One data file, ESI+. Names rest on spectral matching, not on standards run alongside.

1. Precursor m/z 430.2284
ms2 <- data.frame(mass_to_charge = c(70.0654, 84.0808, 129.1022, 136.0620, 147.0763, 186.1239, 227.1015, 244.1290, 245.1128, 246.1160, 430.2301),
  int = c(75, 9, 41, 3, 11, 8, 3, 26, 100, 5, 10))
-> Ion C18H32N5O7+, likely [M+H]+ of C18H31N5O7; structure open. Likely class: Polypeptides. (p = 1.00). RT = 0.3 min.
Candidates for C18H31N5O7 [M+H]+, with the chance of each: NCCCCC(NC(=O)CN)C(=O)N1CCCC1C(=O)NC(CCC(=O)O)C(=O)O (in silico) 19%; something else 81%
Peak formulas, by exact mass: m/z 70.0654 C4H8N+; m/z 84.0808 C5H10N+; m/z 129.1022 C6H13N2O+; m/z 147.0763 C5H11N2O3+; m/z 186.1239 C8H16N3O2+; m/z 244.1290 C10H18N3O4+; m/z 245.1128 C10H17N2O5+; m/z 430.2301 C18H32N5O7+ precursor

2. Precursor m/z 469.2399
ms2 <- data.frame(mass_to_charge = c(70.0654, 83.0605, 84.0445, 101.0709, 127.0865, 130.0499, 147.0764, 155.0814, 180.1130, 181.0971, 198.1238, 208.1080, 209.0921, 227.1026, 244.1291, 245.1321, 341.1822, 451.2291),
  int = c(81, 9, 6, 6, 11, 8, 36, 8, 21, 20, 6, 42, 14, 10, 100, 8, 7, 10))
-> Ion C20H33N6O7+, likely [M+H]+ of C20H32N6O7; structure open. Likely class: Polypeptides. (p = 1.00). RT = 0.4 min.
Candidates for C20H32N6O7 [M+H]+, with the chance of each: NC(=O)CCC(N)C(=O)N1CCCC1C(=O)N1CCCC1C(=O)NC(CCC(N)=O)C(=O)O (in silico) 22%; something else 78%
Peak formulas, by exact mass: m/z 70.0654 C4H8N+; m/z 83.0605 C4H7N2+; m/z 84.0445 C4H6NO+; m/z 101.0709 C4H9N2O+; m/z 127.0865 C6H11N2O+; m/z 130.0499 C5H8NO3+; m/z 147.0764 C5H11N2O3+; m/z 155.0814 C7H11N2O2+; m/z 180.1130 C9H14N3O+; m/z 181.0971 C9H13N2O2+; m/z 198.1238 C9H16N3O2+; m/z 208.1080 C10H14N3O2+; m/z 209.0921 C10H13N2O3+; m/z 227.1026 C10H15N2O4+; m/z 244.1291 C10H18N3O4+; m/z 341.1822 C15H25N4O5+; m/z 451.2291 C20H31N6O6+ (H2O lost)

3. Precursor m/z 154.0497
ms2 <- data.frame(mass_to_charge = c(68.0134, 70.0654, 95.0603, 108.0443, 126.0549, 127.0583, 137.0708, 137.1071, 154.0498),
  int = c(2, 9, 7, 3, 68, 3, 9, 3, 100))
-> The ion is C7H8NO3+. May be an in-source fragment. (p = 1.00). RT = 0.4 min.
Peak formulas, by exact mass: m/z 70.0654 C4H8N+ (C3O3 lost); m/z 108.0443 C6H6NO+ (CH2O2 lost); m/z 126.0549 C6H8NO2+ (CO lost); m/z 154.0498 C7H8NO3+ precursor

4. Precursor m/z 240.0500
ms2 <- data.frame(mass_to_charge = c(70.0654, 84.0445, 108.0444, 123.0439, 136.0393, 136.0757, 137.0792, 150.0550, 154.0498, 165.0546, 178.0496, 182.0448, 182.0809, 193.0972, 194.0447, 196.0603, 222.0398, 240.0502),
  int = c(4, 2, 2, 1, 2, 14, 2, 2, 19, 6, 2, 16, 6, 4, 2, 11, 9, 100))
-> Ion C10H10NO6+, likely [M+H]+ of C10H9NO6; structure open. (p = 0.85). RT = 0.4 min.
Peak formulas, by exact mass: m/z 84.0445 C4H6NO+; m/z 108.0444 C6H6NO+; m/z 123.0439 C7H7O2+; m/z 136.0393 C7H6NO2+; m/z 150.0550 C8H8NO2+ (C2H2O4 lost); m/z 154.0498 C7H8NO3+ (C3H2O3 lost); m/z 165.0546 C9H9O3+ (CHNO3 lost); m/z 178.0496 C9H8NO3+ (CH2O3 lost); m/z 182.0448 C8H8NO4+ (C2H2O2 lost); m/z 194.0447 C9H8NO4+ (CH2O2 lost); m/z 196.0603 C9H10NO4+ (CO2 lost); m/z 222.0398 C10H8NO5+ (H2O lost); m/z 240.0502 C10H10NO6+ precursor

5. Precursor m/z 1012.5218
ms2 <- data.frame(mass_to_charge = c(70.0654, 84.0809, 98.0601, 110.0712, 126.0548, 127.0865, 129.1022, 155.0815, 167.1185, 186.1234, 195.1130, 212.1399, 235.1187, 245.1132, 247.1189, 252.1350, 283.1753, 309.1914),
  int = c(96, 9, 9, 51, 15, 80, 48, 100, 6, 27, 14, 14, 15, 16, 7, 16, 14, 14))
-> The ion is C46H70N13O13+. (p = 0.93). RT = 0.5 min.
Peak formulas, by exact mass: m/z 70.0654 C4H8N+; m/z 84.0809 C5H10N+; m/z 98.0601 C5H8NO+; m/z 110.0712 C5H8N3+; m/z 126.0548 C6H8NO2+; m/z 127.0865 C6H11N2O+; m/z 129.1022 C6H13N2O+; m/z 155.0815 C7H11N2O2+; m/z 167.1185 C9H15N2O+; m/z 186.1234 C8H16N3O2+; m/z 195.1130 C10H15N2O2+; m/z 212.1399 C10H18N3O2+; m/z 245.1132 C10H17N2O5+; m/z 252.1350 C12H18N3O3+

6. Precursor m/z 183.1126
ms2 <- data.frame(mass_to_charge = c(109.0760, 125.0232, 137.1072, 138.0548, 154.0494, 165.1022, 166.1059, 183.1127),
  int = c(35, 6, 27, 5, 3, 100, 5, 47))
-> Ion C9H15N2O2+, likely [M+H]+ of C9H14N2O2; structure open. Likely class: Azoles. (p = 0.96). RT = 0.5 min.
Peak formulas, by exact mass: m/z 109.0760 C6H9N2+ (C3H6O2 lost); m/z 137.1072 C8H13N2+ (CH2O2 lost); m/z 138.0548 C7H8NO2+ (C2H7N lost); m/z 165.1022 C9H13N2O+ (H2O lost); m/z 183.1127 C9H15N2O2+ precursor

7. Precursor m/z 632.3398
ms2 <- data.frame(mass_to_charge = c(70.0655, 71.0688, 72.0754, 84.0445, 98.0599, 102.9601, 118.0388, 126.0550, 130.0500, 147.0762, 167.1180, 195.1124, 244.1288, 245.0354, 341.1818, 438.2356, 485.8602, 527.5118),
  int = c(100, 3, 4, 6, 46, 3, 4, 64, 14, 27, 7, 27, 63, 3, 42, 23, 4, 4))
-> Ion C30H46N7O8+, likely [M+H]+ of C30H45N7O8; structure open. Likely class: Polypeptides. (p = 1.00). RT = 0.6 min.
Candidates for C30H45N7O8 [M+H]+, with the chance of each: NC(=O)CCC(NC(=O)C1CCCN1C(=O)C1CCCN1C(=O)C1CCCN1C(=O)C1CCCN1C(=O)C1CCCN1)C(=O)O (in silico) 19%; something else 81%
Peak formulas, by exact mass: m/z 70.0655 C4H8N+; m/z 84.0445 C4H6NO+; m/z 98.0599 C5H8NO+; m/z 126.0550 C6H8NO2+; m/z 130.0500 C5H8NO3+; m/z 147.0762 C5H11N2O3+; m/z 167.1180 C9H15N2O+; m/z 195.1124 C10H15N2O2+; m/z 244.1288 C10H18N3O4+; m/z 341.1818 C15H25N4O5+; m/z 438.2356 C20H32N5O6+

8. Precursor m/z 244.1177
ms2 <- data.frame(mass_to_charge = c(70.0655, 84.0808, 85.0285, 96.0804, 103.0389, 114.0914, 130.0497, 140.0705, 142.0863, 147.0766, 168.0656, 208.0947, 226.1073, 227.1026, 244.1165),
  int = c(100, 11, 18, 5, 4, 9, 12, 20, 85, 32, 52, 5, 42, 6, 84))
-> The ion is C11H18NO5+. (p = 0.99). RT = 0.6 min.
Peak formulas, by exact mass: m/z 70.0655 C4H8N+; m/z 84.0808 C5H10N+; m/z 85.0285 C4H5O2+; m/z 96.0804 C6H10N+; m/z 114.0914 C6H12NO+; m/z 130.0497 C5H8NO3+; m/z 140.0705 C7H10NO2+; m/z 142.0863 C7H12NO2+; m/z 168.0656 C8H10NO3+ (C3H8O2 lost); m/z 226.1073 C11H16NO4+ (H2O lost); m/z 244.1165 C11H18NO5+ precursor

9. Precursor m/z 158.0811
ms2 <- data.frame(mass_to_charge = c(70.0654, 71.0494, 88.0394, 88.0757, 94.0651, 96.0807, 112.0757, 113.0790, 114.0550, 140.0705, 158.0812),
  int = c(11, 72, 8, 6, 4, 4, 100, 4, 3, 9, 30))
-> Ion C7H12NO3+, likely [M+H]+ of C7H11NO3; structure open. (p = 0.81). RT = 0.6 min.
Peak formulas, by exact mass: m/z 70.0654 C4H8N+ (C3H4O3 lost); m/z 71.0494 C4H7O+ (C3H5NO2 lost); m/z 88.0394 C3H6NO2+ (C4H6O lost); m/z 88.0757 C4H10NO+ (C3H2O2 lost); m/z 94.0651 C6H8N+ (CH2O2 + H2O lost); m/z 112.0757 C6H10NO+ (CH2O2 lost); m/z 140.0705 C7H10NO2+ (H2O lost); m/z 158.0812 C7H12NO3+ precursor

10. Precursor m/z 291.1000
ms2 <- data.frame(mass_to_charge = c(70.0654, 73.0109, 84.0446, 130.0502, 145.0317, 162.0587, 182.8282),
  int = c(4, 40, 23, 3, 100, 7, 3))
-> Glutamyl-S-allylcysteine, C11H18N2O5S, [M+H]+, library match (level 2). SMILES C=CCSCC(NC(=O)CCC(N)C(=O)O)C(=O)O. Compound class: Carboxylic acids and derivatives. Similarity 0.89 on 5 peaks. RT = 0.7 min.
Peak formulas, by exact mass: m/z 73.0109 C3H5S+; m/z 84.0446 C4H6NO+; m/z 130.0502 C5H8NO3+ (piece *C(=O)CCC(N)C(=O)O); m/z 145.0317 C6H9O2S+ (piece *C(CSCC=C)C(=O)O); m/z 162.0587 C6H12NO2S+ (piece *NC(CSCC=C)C(=O)O)

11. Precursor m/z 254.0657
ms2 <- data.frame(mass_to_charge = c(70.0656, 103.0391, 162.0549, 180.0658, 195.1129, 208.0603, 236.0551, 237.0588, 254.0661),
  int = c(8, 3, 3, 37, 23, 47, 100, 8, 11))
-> Ion C11H12NO6+, likely [M+H]+ of C11H11NO6; structure open. (p = 0.84). RT = 0.9 min.
Peak formulas, by exact mass: m/z 70.0656 C4H8N+; m/z 180.0658 C9H10NO3+ (C2H2O3 lost); m/z 208.0603 C10H10NO4+ (CH2O2 lost); m/z 236.0551 C11H10NO5+ (H2O lost); m/z 254.0661 C11H12NO6+ precursor

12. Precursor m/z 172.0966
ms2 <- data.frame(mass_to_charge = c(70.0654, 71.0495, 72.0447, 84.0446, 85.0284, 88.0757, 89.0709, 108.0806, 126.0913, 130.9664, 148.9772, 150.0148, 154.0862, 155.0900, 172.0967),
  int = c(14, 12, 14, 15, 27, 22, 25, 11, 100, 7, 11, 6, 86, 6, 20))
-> The ion is C8H14NO3+. (p = 1.00). RT = 1.2 min.
Peak formulas, by exact mass: m/z 70.0654 C4H8N+; m/z 71.0495 C4H7O+; m/z 72.0447 C3H6NO+; m/z 84.0446 C4H6NO+ (C4H8O2 lost); m/z 85.0284 C4H5O2+ (C4H9NO lost); m/z 88.0757 C4H10NO+ (C4H4O2 lost); m/z 108.0806 C7H10N+ (CH2O2 + H2O lost); m/z 126.0913 C7H12NO+ (CH2O2 lost); m/z 154.0862 C8H12NO2+ (H2O lost); m/z 172.0967 C8H14NO3+ precursor

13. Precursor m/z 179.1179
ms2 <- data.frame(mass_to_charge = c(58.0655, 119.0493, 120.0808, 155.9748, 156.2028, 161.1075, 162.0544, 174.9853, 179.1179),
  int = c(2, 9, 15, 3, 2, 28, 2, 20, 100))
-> The ion is C10H15N2O+. (p = 1.00). RT = 1.4 min.
Peak formulas, by exact mass: m/z 58.0655 C3H8N+; m/z 119.0493 C8H7O+ (C2H8N2 lost); m/z 120.0808 C8H10N+ (C2H5NO lost); m/z 161.1075 C10H13N2+ (H2O lost); m/z 179.1179 C10H15N2O+ precursor

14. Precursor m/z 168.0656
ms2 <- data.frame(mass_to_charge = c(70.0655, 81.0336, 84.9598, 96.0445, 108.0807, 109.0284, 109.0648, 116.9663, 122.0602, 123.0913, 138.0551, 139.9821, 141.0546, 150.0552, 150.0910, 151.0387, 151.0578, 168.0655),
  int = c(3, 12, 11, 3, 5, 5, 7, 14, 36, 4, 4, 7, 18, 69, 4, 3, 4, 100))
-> The ion is C8H10NO3+. (p = 1.00). RT = 1.8 min.
Peak formulas, by exact mass: m/z 70.0655 C4H8N+ (C4H2O3 lost); m/z 81.0336 C5H5O+ (C3H5NO2 lost); m/z 96.0445 C5H6NO+ (C3H4O2 lost); m/z 109.0284 C6H5O2+ (C2H5NO lost); m/z 109.0648 C7H9O+ (CHNO2 lost); m/z 122.0602 C7H8NO+ (CH2O2 lost); m/z 138.0551 C7H8NO2+ (CH2O lost); m/z 141.0546 C7H9O3+ (HCN lost); m/z 150.0552 C8H8NO2+ (H2O lost); m/z 151.0387 C8H7O3+ (NH3 lost); m/z 168.0655 C8H10NO3+ precursor

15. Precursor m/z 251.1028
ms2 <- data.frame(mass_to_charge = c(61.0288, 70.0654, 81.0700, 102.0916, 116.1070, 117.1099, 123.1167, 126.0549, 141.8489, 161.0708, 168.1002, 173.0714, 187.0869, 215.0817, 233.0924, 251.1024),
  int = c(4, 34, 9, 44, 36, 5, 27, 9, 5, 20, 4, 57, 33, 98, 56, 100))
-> Ion C12H15N2O4+, likely [M+H]+ of C12H14N2O4; structure open. (p = 0.71). RT = 2.3 min.
Candidates for C12H14N2O4 [M+H]+, with the chance of each: OCC(O)C(O)C(O)c1cnc2ccccc2n1 18%; 2-(furan-2-yl)-6-(2S,3S,4-trihydroxybutyl)pyrazine, OCC(O)C(O)Cc1cncc(-c2ccco2)n1 12%; 2-(furan-2-yl)-5-(2S,3S,4-trihydroxybutyl)pyrazine, OCC(O)C(O)Cc1cnc(-c2ccco2)cn1 8%; something else 62%
Peak formulas, by exact mass: m/z 61.0288 C2H5O2+; m/z 70.0654 C4H8N+; m/z 81.0700 C6H9+; m/z 123.1167 C9H15+; m/z 126.0549 C6H8NO2+; m/z 161.0708 C9H9N2O+ (C3H6O3 lost); m/z 173.0714 C10H9N2O+ (C2H6O3 lost); m/z 187.0869 C11H11N2O+ (CH2O2 + H2O lost); m/z 215.0817 C12H11N2O2+ (2 H2O lost); m/z 233.0924 C12H13N2O3+ (H2O lost); m/z 251.1024 C12H15N2O4+ precursor

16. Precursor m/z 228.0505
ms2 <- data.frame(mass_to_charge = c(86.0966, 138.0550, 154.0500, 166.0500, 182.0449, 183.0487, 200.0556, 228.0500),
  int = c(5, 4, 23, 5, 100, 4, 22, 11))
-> Ion C9H10NO6+, likely [M+H]+ of C9H9NO6; structure open. (p = 0.80). RT = 2.4 min.
Candidates for C9H9NO6 [M+H]+, with the chance of each: 5-(2'-Carboxyethyl)-4,6-Dihydroxypicolinate, O=C(O)CCC1C(=O)N=C(C(=O)O)C=C1O 8%; O=C(O)c1cc(CC(O)C(=O)O)cc(O)n1 (in silico) 7%; something else 85%
Peak formulas, by exact mass: m/z 154.0500 C7H8NO3+ (C2H2O3 lost); m/z 166.0500 C8H8NO3+ (CH2O3 lost); m/z 182.0449 C8H8NO4+ (CH2O2 lost); m/z 200.0556 C8H10NO5+ (CO lost); m/z 228.0500 C9H10NO6+ precursor

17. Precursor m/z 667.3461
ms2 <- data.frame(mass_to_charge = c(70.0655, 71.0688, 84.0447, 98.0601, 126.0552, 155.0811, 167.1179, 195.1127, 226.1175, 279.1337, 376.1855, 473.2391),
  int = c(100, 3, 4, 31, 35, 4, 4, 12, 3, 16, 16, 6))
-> Ion C34H47N6O8+, likely [M+H]+ of C34H46N6O8; structure open. (p = 0.99). RT = 2.5 min.
Candidates for C34H46N6O8 [M+H]+, with the chance of each: O=C(O)C(Cc1ccc(O)cc1)NC(=O)C1CCCN1C(=O)C1CCCN1C(=O)C1CCCN1C(=O)C1CCCN1C(=O)C1CCCN1 (in silico) 21%; something else 79%
Peak formulas, by exact mass: m/z 70.0655 C4H8N+; m/z 98.0601 C5H8NO+; m/z 126.0552 C6H8NO2+; m/z 167.1179 C9H15N2O+; m/z 195.1127 C10H15N2O2+; m/z 279.1337 C14H19N2O4+; m/z 473.2391 C24H33N4O6+

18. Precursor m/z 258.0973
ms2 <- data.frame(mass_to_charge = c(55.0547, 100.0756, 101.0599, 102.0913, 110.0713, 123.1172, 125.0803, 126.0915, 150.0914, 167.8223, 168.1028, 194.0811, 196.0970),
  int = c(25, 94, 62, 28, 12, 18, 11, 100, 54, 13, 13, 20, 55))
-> The ion is C11H16NO6+. (p = 0.98). RT = 2.7 min.
Peak formulas, by exact mass: m/z 55.0547 C4H7+; m/z 100.0756 C5H10NO+; m/z 101.0599 C5H9O2+; m/z 102.0913 C5H12NO+; m/z 123.1172 C9H15+; m/z 126.0915 C7H12NO+; m/z 150.0914 C9H12NO+; m/z 168.1028 C9H14NO2+ (C2H2O4 lost); m/z 194.0811 C10H12NO3+ (CH2O2 + H2O lost); m/z 196.0970 C10H14NO3+ (CH2O3 lost)

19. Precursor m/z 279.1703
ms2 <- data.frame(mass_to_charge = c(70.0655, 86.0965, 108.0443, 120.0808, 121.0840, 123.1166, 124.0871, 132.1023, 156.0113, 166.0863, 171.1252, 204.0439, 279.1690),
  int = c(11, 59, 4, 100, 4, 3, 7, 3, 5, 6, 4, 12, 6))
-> Formula C15H22N2O3, ion [M+H]+. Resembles H-Phe-Leu-OH (CC(C)CC(NC(=O)C(N)Cc1ccccc1)C(=O)O) but not peak for peak; possibly an isomer. Alternative with the same formula: Phenylalanylisoleucine (CCC(C)C(NC(=O)C(N)Cc1ccccc1)C(=O)O). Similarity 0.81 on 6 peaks. RT = 2.7 min.
Peak formulas, by exact mass: m/z 70.0655 C4H8N+; m/z 86.0965 C5H12N+; m/z 120.0808 C8H10N+; m/z 132.1023 C6H14NO2+; m/z 279.1690 C15H23N2O3+ precursor

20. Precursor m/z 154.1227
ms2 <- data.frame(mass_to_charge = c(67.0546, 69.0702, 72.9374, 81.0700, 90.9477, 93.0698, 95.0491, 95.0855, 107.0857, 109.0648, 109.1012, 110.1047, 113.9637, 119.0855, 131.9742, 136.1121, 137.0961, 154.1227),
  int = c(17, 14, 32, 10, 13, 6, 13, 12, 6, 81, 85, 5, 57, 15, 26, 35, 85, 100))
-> The ion is C9H16NO+. (p = 0.99). RT = 2.8 min.
Peak formulas, by exact mass: m/z 67.0546 C5H7+ (C4H9NO lost); m/z 69.0702 C5H9+ (C4H7NO lost); m/z 81.0700 C6H9+ (C3H7NO lost); m/z 93.0698 C7H9+ (C2H7NO lost); m/z 95.0491 C6H7O+ (C3H9N lost); m/z 95.0855 C7H11+ (C2H5NO lost); m/z 107.0857 C8H11+ (CH5NO lost); m/z 109.0648 C7H9O+ (C2H7N lost); m/z 109.1012 C8H13+ (CH3NO lost); m/z 119.0855 C9H11+ (H2O + NH3 lost); m/z 136.1121 C9H14N+ (H2O lost); m/z 137.0961 C9H13O+ (NH3 lost); m/z 154.1227 C9H16NO+ precursor

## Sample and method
Organism: Homo sapiens
MS platform: Q Exactive
Time: 16:00 h
Extract: 80% methanol
Material: saliva
Dataset: SEED - Saliva Dataset
Tags: saliva, human, SEED
Repository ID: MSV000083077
